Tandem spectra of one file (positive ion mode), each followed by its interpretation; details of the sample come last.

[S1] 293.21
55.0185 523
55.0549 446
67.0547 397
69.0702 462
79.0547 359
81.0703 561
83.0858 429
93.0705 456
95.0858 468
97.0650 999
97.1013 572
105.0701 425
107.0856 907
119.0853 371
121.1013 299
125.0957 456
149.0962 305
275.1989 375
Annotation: FA 18:3;O2, C18H30O4, [M+H-H2O]+ (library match). RT = 3.8 min.
Assigned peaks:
  55.0185 = C3H3O+
  55.0549 = C4H7+
  67.0547 = C5H7+
  69.0702 = C5H9+
  79.0547 = C6H7+
  81.0703 = C6H9+
  83.0858 = C6H11+
  93.0705 = C7H9+
  95.0858 = C7H11+ loss of C11H18O3
  97.0650 = C6H9O+ loss of C12H20O2
  97.1013 = C7H13+ loss of C11H16O3
  105.0701 = C8H9+ loss of C10H20O3
  107.0856 = C8H11+ loss of C10H18O3
  119.0853 = C9H11+ loss of C9H18O3
  125.0957 = C8H13O+ loss of C10H16O2
  149.0962 = C10H13O+ loss of C8H16O2

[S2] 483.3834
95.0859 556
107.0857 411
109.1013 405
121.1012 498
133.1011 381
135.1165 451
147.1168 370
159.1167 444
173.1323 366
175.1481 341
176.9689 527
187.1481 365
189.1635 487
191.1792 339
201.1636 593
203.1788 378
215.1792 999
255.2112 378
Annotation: C32H50O3, [M+H]+: C=C(C)C1CCC2(COC(C)=O)CCC3(C)C(CCC4C5(C)CCC(=O)C(C)(C)C5CCC43C)C12 or an isomer (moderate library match). Class: Lipids and lipid-like molecules / Prenol lipids. RT = 4.4 min.
Assigned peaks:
  95.0859 = C7H11+
  107.0857 = C8H11+
  109.1013 = C8H13+
  159.1167 = C12H15+
  173.1323 = C13H17+
  175.1481 = C13H19+
  187.1481 = C14H19+
  189.1635 = C14H21+
  201.1636 = C15H21+
  203.1788 = C15H23+
  215.1792 = C16H23+

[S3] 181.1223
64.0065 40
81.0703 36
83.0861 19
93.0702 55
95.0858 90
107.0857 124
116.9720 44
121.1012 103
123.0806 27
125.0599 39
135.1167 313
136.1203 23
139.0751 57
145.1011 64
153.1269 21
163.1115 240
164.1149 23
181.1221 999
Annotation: Neutral formula C11H16O2 ([M+H]+); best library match Dihydroactinidiolide, SMILES O=C1C=C2C(C)(C)CCCC2(C)O1. RT = 3.8 min.
Assigned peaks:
  81.0703 = C6H9+ loss of C5H8O2
  83.0861 = C6H11+ loss of C5H6O2
  93.0702 = C7H9+ loss of C4H8O2
  95.0858 = C7H11+ loss of C4H6O2
  107.0857 = C8H11+ loss of C3H6O2
  123.0806 = C8H11O+ loss of C3H6O
  125.0599 = C7H9O2+ loss of C4H8
  139.0751 = C8H11O2+ loss of C3H6
  145.1011 = C11H13+ loss of 2 H2O
  153.1269 = C10H17O+ loss of CO
  163.1115 = C11H15O+ loss of H2O
  181.1221 = precursor

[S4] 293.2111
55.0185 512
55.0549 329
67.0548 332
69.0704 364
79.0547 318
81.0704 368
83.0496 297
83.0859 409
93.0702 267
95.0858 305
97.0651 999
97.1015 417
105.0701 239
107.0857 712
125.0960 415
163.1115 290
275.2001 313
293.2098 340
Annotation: [M+H-H2O]+ of FA 18:3;O2, C18H30O4; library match, given at the level the spectrum supports. RT = 3.8 min.
Assigned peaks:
  55.0185 = C3H3O+
  55.0549 = C4H7+
  67.0548 = C5H7+
  69.0704 = C5H9+
  79.0547 = C6H7+
  81.0704 = C6H9+
  83.0496 = C5H7O+
  83.0859 = C6H11+
  93.0702 = C7H9+
  95.0858 = C7H11+ loss of C11H18O3
  97.0651 = C6H9O+ loss of C12H20O2
  97.1015 = C7H13+ loss of C11H16O3
  105.0701 = C8H9+ loss of C10H20O3
  107.0857 = C8H11+ loss of C10H18O3
  125.0960 = C8H13O+ loss of C10H16O2
  163.1115 = C11H15O+ loss of C7H14O2
  275.2001 = C18H27O2+ loss of H2O
  293.2098 = precursor

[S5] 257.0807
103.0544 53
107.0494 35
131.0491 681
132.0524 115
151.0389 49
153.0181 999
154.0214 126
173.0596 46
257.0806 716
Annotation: Putatively Pinocembrin (C15H12O4, [M+H]+): C1C(=O)c2c(O)cc(O)cc2OC1c1ccccc1. RT = 4.2 min.
Assigned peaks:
  103.0544 = C8H7+ loss of C7H6O4
  107.0494 = C7H7O+ loss of C8H6O3
  131.0491 = C9H7O+ loss of C6H6O3
  151.0389 = C8H7O3+ loss of C7H6O
  153.0181 = C7H5O4+ loss of C8H8
  173.0596 = C11H9O2+ loss of C4H4O2
  257.0806 = precursor

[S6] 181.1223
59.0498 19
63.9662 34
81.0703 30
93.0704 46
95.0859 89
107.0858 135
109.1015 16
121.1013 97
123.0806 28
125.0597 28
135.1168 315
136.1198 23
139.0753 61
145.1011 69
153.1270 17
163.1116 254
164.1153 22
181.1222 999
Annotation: Putatively Dihydroactinidiolide (C11H16O2, [M+H]+): CC1(C)CCCC2(C)OC(=O)C=C12. RT = 3.7 min.
Assigned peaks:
  59.0498 = C3H7O+ loss of C8H10O
  81.0703 = C6H9+ loss of C5H8O2
  93.0704 = C7H9+ loss of C4H8O2
  95.0859 = C7H11+ loss of C4H6O2
  107.0858 = C8H11+ loss of C3H6O2
  109.1015 = C8H13+ loss of C3H4O2
  123.0806 = C8H11O+ loss of C3H6O
  125.0597 = C7H9O2+ loss of C4H8
  139.0753 = C8H11O2+ loss of C3H6
  145.1011 = C11H13+ loss of 2 H2O
  153.1270 = C10H17O+ loss of CO
  163.1116 = C11H15O+ loss of H2O
  181.1222 = precursor

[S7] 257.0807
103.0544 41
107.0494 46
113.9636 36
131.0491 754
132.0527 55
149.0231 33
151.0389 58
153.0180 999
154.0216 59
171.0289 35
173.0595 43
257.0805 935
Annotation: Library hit: Pinocembrin; C15H12O4; [M+H]+; O=C1CC(c2ccccc2)Oc2cc(O)cc(O)c21. RT = 4.2 min.
Assigned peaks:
  103.0544 = C8H7+ loss of C7H6O4
  107.0494 = C7H7O+ loss of C8H6O3
  131.0491 = C9H7O+ loss of C6H6O3
  151.0389 = C8H7O3+ loss of C7H6O
  153.0180 = C7H5O4+ loss of C8H8
  173.0595 = C11H9O2+ loss of C4H4O2
  257.0805 = precursor

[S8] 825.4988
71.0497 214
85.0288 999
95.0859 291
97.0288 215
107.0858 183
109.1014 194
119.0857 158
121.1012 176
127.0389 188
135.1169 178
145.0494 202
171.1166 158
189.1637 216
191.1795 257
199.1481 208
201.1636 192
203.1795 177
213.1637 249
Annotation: Unknown. RT = 4.1 min

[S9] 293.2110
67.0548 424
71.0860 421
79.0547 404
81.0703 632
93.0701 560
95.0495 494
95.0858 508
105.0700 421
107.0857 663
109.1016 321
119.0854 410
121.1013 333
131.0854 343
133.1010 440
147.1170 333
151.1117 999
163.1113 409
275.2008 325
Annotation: FA 18:3;O2, C18H30O4, [M+H-H2O]+ (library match). RT = 4.5 min.
Assigned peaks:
  67.0548 = C5H7+
  79.0547 = C6H7+
  81.0703 = C6H9+
  93.0701 = C7H9+
  95.0495 = C6H7O+ loss of C12H22O2
  95.0858 = C7H11+ loss of C11H18O3
  105.0700 = C8H9+ loss of C10H20O3
  107.0857 = C8H11+ loss of C10H18O3
  109.1016 = C8H13+ loss of C10H16O3
  119.0854 = C9H11+ loss of C9H18O3
  131.0854 = C10H11+ loss of C8H18O3
  151.1117 = C10H15O+ loss of C8H14O2
  163.1113 = C11H15O+ loss of C7H14O2
  275.2008 = C18H27O2+ loss of H2O

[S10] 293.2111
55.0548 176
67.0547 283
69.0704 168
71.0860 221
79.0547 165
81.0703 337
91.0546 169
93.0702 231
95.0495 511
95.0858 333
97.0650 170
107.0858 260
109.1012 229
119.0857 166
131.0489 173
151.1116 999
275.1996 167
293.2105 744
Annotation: Level 4: C18H29O3+. RT = 3.9 min.
Assigned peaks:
  55.0548 = C4H7+
  67.0547 = C5H7+
  69.0704 = C5H9+
  71.0860 = C5H11+
  79.0547 = C6H7+
  81.0703 = C6H9+
  91.0546 = C7H7+
  93.0702 = C7H9+
  95.0495 = C6H7O+ loss of C12H22O2
  95.0858 = C7H11+ loss of C11H18O3
  97.0650 = C6H9O+ loss of C12H20O2
  107.0858 = C8H11+ loss of C10H18O3
  109.1012 = C8H13+ loss of C10H16O3
  119.0857 = C9H11+ loss of C9H18O3
  131.0489 = C9H7O+ loss of C9H22O2
  151.1116 = C10H15O+ loss of C8H14O2
  293.2105 = precursor

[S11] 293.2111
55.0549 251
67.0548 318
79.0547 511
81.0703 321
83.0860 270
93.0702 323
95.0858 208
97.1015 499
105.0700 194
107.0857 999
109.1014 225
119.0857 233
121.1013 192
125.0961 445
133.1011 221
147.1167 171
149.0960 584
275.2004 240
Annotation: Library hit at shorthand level: FA 18:3;O2 | C18H30O4 | [M+H-H2O]+. Only the carbons, unsaturation and extra oxygens of the chain are known. (fatty acid). RT = 4.3 min.
Assigned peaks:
  55.0549 = C4H7+
  67.0548 = C5H7+
  79.0547 = C6H7+
  81.0703 = C6H9+
  83.0860 = C6H11+
  93.0702 = C7H9+
  95.0858 = C7H11+ loss of C11H18O3
  97.1015 = C7H13+ loss of C11H16O3
  105.0700 = C8H9+ loss of C10H20O3
  107.0857 = C8H11+ loss of C10H18O3
  109.1014 = C8H13+ loss of C10H16O3
  119.0857 = C9H11+ loss of C9H18O3
  125.0961 = C8H13O+ loss of C10H16O2
  149.0960 = C10H13O+ loss of C8H16O2
  275.2004 = C18H27O2+ loss of H2O

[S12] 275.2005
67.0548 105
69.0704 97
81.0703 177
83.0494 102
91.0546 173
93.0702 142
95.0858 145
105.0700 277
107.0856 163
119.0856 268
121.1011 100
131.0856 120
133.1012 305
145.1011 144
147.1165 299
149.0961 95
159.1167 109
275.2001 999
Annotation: Unknown. RT = 3.8 min

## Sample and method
Organism or sample type: Euphorbiaceae
Mass spectrometer: Q-Exactive Plus
Preparation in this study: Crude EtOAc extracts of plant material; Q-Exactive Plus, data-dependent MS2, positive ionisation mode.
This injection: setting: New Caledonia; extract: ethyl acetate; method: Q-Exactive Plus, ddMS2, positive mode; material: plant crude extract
Dataset: New Caledonian Euphorbiaceae part1
